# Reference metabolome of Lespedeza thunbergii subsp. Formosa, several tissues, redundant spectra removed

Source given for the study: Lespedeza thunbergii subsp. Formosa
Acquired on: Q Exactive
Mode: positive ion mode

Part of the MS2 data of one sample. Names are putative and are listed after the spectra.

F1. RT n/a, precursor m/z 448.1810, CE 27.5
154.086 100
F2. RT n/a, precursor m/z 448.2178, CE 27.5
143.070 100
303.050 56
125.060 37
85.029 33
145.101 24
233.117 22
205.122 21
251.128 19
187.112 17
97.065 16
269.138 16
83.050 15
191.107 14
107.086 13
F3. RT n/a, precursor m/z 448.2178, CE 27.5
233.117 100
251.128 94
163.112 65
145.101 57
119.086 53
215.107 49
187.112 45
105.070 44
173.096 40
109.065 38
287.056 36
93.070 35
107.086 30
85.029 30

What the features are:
F1 (448.1810): The ion is C19H30NO11+. Confidence 0.99.
Assigned peaks: 154.086 C8H12NO2+
F2 (448.2178): Ion C20H34NO10+, likely [M+NH4]+ of C20H30O10; structure open. Confidence 0.97.
Ranked candidates for C20H30O10 [M+NH4]+: CC(C=CC(=O)O)=CC=CCC(OC1OC(CO)C(O)C(O)C1O)C(C)CC(=O)O (0.13) | none of these (0.87)
Assigned peaks: 269.138 C14H21O5+ | 251.128 C14H19O4+ | 233.117 C14H17O3+ | 205.122 C13H17O2+ | 191.107 C12H15O2+ | 187.112 C13H15O+ | 145.101 C11H13+ | 143.070 C7H11O3+ | 125.060 C7H9O2+ | 107.086 C8H11+ | 97.065 C6H9O+ | 85.029 C4H5O2+ | 83.050 C5H7O+
F3 (448.2178): Ion C20H34NO10+, likely [M+NH4]+ of C20H30O10; structure open.
Ranked candidates for C20H30O10 [M+NH4]+: CC(C=CC(=O)O)=CC=CCC(OC1OC(CO)C(O)C(O)C1O)C(C)CC(=O)O (0.44) | none of these (0.56)
Assigned peaks: 251.128 C14H19O4+ | 233.117 C14H17O3+ | 215.107 C14H15O2+ | 187.112 C13H15O+ | 173.096 C12H13O+ | 163.112 C11H15O+ | 145.101 C11H13+ | 119.086 C9H11+ | 109.065 C7H9O+ | 107.086 C8H11+ | 105.070 C8H9+ | 93.070 C7H9+ | 85.029 C4H5O2+
